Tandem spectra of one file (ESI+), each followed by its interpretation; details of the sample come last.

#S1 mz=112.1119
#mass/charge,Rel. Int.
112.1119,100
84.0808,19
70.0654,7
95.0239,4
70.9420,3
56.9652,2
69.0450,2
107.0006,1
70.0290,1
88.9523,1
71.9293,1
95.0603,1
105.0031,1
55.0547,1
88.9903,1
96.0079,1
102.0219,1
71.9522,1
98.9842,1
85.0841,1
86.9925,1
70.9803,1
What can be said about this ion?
Composition C7H14N+; not identified further. tR 0.3 min.
Assigned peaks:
- m/z 112.1119 C7H14N+ (precursor)
- m/z 84.0808 C5H10N+ (C2H4 lost)
- m/z 70.0654 C4H8N+ (C3H6 lost)
- m/z 55.0547 C4H7+ (C3H7N lost)

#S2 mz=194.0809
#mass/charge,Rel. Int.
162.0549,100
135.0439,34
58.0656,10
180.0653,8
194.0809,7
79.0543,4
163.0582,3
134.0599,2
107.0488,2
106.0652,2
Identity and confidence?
Likely formula C10H11NO3 ([M+H]+, ion C10H12NO3+). tR 4.3 min.
Assigned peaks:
- m/z 194.0809 C10H12NO3+ (precursor)
- m/z 180.0653 C9H10NO3+ (CH2 lost)
- m/z 162.0549 C9H8NO2+ (CH4O lost)
- m/z 135.0439 C8H7O2+ (C2H5NO lost)
- m/z 79.0543 C6H7+
- m/z 58.0656 C3H8N+

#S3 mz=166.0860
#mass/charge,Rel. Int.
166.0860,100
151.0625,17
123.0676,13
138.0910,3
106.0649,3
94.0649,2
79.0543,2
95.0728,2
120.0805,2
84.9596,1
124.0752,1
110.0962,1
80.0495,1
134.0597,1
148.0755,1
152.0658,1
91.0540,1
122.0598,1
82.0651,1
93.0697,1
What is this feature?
Likely formula C9H11NO2 ([M+H]+, ion C9H12NO2+). tR 4.0 min.
Assigned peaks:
- m/z 166.0860 C9H12NO2+ (precursor)
- m/z 151.0625 C8H9NO2+•
- m/z 148.0755 C9H10NO+ (H2O lost)
- m/z 138.0910 C8H12NO+ (CO lost)
- m/z 134.0597 C8H8NO+ (CH4O lost)
- m/z 124.0752 C7H10NO+ (C2H2O lost)
- m/z 123.0676 C7H9NO+•
- m/z 120.0805 C8H10N+ (CH2O2 lost)
- m/z 110.0962 C7H12N+ (C2O2 lost)
- m/z 106.0649 C7H8N+ (C2H4O2 lost)
- m/z 94.0649 C6H8N+ (C3H4O2 lost)
- m/z 91.0540 C7H7+ (C2H5NO2 lost)
- m/z 80.0495 C5H6N+ (C4H6O2 lost)
- m/z 79.0543 C6H7+ (C3H5NO2 lost)

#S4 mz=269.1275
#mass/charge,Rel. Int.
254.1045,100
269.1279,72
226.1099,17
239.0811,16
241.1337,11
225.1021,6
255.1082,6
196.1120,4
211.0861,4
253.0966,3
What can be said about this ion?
Likely formula C16H16N2O2 ([M+H]+, ion C16H17N2O2+). tR 4.7 min.
Chance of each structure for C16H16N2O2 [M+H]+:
- C=C1C=C(C)c2cc3c(C)cc(O)nc3c(O)c2N1C (0.15)
- CC1=CC(C)N2C(=O)C3=C4C(C)=CC(C)N4C(=O)C3=C12 (0.08)
- CC1=C(C)CC2=C(C1)C(=O)c1nc(C)c(C)nc1C2=O (0.08)
- CC1(C)C(=O)Nc2cc3c4c([nH]c3cc21)C(=O)CCC4 (in silico) (0.03)
- none of these (0.66)
Assigned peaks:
- m/z 269.1279 C16H17N2O2+ (precursor)
- m/z 254.1045 C15H14N2O2+•
- m/z 241.1337 C15H17N2O+ (CO lost)
- m/z 239.0811 C14H11N2O2+ (C2H6 lost)
- m/z 226.1099 C14H14N2O+•
- m/z 225.1021 C14H13N2O+ (C2H4O lost)
- m/z 196.1120 C14H14N+ (C2H3NO2 lost)

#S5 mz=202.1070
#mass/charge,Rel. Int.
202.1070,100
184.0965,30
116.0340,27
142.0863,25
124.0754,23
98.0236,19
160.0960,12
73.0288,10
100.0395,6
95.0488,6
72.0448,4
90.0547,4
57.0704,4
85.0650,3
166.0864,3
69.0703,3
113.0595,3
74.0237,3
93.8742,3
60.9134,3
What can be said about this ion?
[M+H-H2O]+ of pantothenic acid (C9H17NO5); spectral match. CC(C)(CO)C(O)C(=O)NCCC(=O)O Isomers are not excluded. (Organic oxygen compounds / Organooxygen compounds). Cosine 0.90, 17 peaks. tR 0.5 min.
Assigned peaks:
- m/z 202.1070 C9H16NO4+ (precursor)
- m/z 184.0965 C9H14NO3+ (H2O lost)
- m/z 166.0864 C9H12NO2+ (2 H2O lost)
- m/z 160.0960 C7H14NO3+ (C2H2O lost)
- m/z 142.0863 C7H12NO2+ (C2H4O2 lost)
- m/z 124.0754 C7H10NO+ (C2H6O3 lost)
- m/z 116.0340 C4H6NO3+ (piece *C(=O)NCCC(=O)O)
- m/z 113.0595 C6H9O2+ (C3H7NO2 lost)
- m/z 100.0395 C4H6NO2+
- m/z 98.0236 C4H4NO2+
- m/z 95.0488 C6H7O+
- m/z 90.0547 C3H8NO2+
- m/z 85.0650 C5H9O+
- m/z 74.0237 C2H4NO2+
- m/z 73.0288 C3H5O2+
- m/z 72.0448 C3H6NO+
- m/z 69.0703 C5H9+
- m/z 57.0704 C4H9+

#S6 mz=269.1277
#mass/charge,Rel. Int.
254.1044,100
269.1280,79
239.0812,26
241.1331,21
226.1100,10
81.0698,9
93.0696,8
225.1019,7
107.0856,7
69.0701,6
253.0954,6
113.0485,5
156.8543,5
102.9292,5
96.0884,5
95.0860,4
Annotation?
Likely formula C16H16N2O2 ([M+H]+, ion C16H17N2O2+). tR 5.2 min.
Chance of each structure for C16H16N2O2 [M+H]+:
- C=C1C=C(C)c2cc3c(C)cc(O)nc3c(O)c2N1C (0.08)
- CC1=CC(C)N2C(=O)C3=C4C(C)=CC(C)N4C(=O)C3=C12 (0.08)
- CC1=C(C)CC2=C(C1)C(=O)c1nc(C)c(C)nc1C2=O (0.08)
- CC1(C)C(=O)Nc2cc3c4c([nH]c3cc21)C(=O)CCC4 (in silico) (0.03)
- none of these (0.73)
Assigned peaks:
- m/z 269.1280 C16H17N2O2+ (precursor)
- m/z 254.1044 C15H14N2O2+•
- m/z 241.1331 C15H17N2O+ (CO lost)
- m/z 239.0812 C14H11N2O2+ (C2H6 lost)
- m/z 226.1100 C14H14N2O+•
- m/z 225.1019 C14H13N2O+ (C2H4O lost)
- m/z 107.0856 C8H11+
- m/z 95.0860 C7H11+
- m/z 93.0696 C7H9+
- m/z 81.0698 C6H9+
- m/z 69.0701 C5H9+

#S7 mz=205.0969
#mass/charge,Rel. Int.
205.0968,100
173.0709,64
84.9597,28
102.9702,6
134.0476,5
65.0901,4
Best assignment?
Likely formula C11H12N2O2 ([M+H]+, ion C11H13N2O2+). tR 1.4 min.
Chance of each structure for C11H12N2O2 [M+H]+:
- 2-(dimethoxymethyl)-1,8-naphthyridine, COC(OC)c1ccc2cccnc2n1 (0.11)
- 6-(methoxymethyl)-5-methyl-1H-quinazolin-2-one, COCc1ccc2[nH]c(=O)ncc2c1C (0.03)
- 2-(dimethoxymethyl)-1,6-naphthyridine, COC(OC)c1ccc2cnccc2n1 (0.03)
- none of these (0.83)
Assigned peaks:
- m/z 205.0968 C11H13N2O2+ (precursor)
- m/z 173.0709 C10H9N2O+ (CH4O lost)

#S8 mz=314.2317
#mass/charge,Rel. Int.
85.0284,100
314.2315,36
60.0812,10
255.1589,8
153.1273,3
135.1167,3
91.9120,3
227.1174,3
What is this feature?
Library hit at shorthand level: CAR 10:1 | C17H32NO4 | [M]+. Class: acylcarnitine. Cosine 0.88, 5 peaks. tR 4.4 min.
Assigned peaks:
- m/z 314.2315 C17H32NO4+ (precursor)
- m/z 255.1589 C14H23O4+ (C3H9N lost)
- m/z 153.1273 C10H17O+
- m/z 135.1167 C10H15+
- m/z 85.0284 C4H5O2+
- m/z 60.0812 C3H10N+

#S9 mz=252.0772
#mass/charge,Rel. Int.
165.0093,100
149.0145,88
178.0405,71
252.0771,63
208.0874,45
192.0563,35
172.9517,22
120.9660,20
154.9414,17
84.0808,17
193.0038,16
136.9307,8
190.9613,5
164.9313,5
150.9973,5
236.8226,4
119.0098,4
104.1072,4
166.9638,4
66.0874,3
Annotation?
Likely formula C9H15N3O2S ([M+Na]+, ion C9H15N3NaO2S+). Likely class: Carboxylic acids and derivatives. tR 0.3 min.
Chance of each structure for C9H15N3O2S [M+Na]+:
- Ergothioneine, C[N+](C)(C)C(Cc1cnc([S-])[nH]1)C(=O)O (0.30)
- none of these (0.70)
Assigned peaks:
- m/z 252.0771 C9H15N3NaO2S+ (precursor)
- m/z 208.0874 C8H15N3NaS+ (CO2 lost)
- m/z 193.0038 C6H6N2NaO2S+ (C3H9N lost)
- m/z 192.0563 C7H11N3NaS+ (C2H4O2 lost)
- m/z 178.0405 C6H9N3NaS+ (C3H6O2 lost)
- m/z 165.0093 C5H6N2NaOS+ (C4H9NO lost)
- m/z 149.0145 C5H6N2NaS+
- m/z 84.0808 C5H10N+

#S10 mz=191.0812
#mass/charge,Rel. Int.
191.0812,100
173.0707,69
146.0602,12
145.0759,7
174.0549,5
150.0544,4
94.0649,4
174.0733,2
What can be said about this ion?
Composition C10H11N2O2+; not identified further. tR 0.5 min.
Assigned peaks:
- m/z 191.0812 C10H11N2O2+ (precursor)
- m/z 174.0549 C10H8NO2+ (NH3 lost)
- m/z 173.0707 C10H9N2O+ (H2O lost)
- m/z 150.0544 C8H8NO2+ (C2H3N lost)
- m/z 146.0602 C9H8NO+ (CH3NO lost)
- m/z 145.0759 C9H9N2+ (CH2O2 lost)
- m/z 94.0649 C6H8N+ (C4H3NO2 lost)

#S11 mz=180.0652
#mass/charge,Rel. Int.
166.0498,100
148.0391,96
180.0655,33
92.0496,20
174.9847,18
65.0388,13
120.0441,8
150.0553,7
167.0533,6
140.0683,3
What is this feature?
Ion formula probably C9H10NO3+. tR 3.1 min.
Assigned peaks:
- m/z 180.0655 C9H10NO3+ (precursor)
- m/z 166.0498 C8H8NO3+ (CH2 lost)
- m/z 150.0553 C8H8NO2+ (CH2O lost)
- m/z 148.0391 C8H6NO2+ (CH4O lost)
- m/z 120.0441 C7H6NO+ (C2H4O2 lost)
- m/z 92.0496 C6H6N+ (C3H4O3 lost)
- m/z 65.0388 C5H5+

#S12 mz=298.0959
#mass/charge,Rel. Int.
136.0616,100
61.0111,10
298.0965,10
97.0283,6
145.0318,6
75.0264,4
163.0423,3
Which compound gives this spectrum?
Neutral formula C11H15N5O3S ([M+H]+); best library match 5'-methylthioadenosine, SMILES CSCC1OC(n2cnc3c(N)ncnc32)C(O)C1O. (Nucleosides, nucleotides, and analogues / 5-deoxyribonucleosides). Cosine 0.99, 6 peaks. tR 0.9 min.
Assigned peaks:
- m/z 298.0965 C11H16N5O3S+ (precursor)
- m/z 163.0423 C6H11O3S+ (piece *C1OC(CSC)C(O)C1O)
- m/z 145.0318 C6H9O2S+
- m/z 136.0616 C5H6N5+ protonated adenine
- m/z 97.0283 C5H5O2+
- m/z 75.0264 C3H7S+
- m/z 61.0111 C2H5S+

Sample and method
Species: Mus musculus
Mass spectrometer: Q Exactive
Preparation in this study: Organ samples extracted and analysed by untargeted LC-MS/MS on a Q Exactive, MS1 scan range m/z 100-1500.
Sex: female
Material: blood
Data set: ABX 3D Mouse Plates 22-28
Accession: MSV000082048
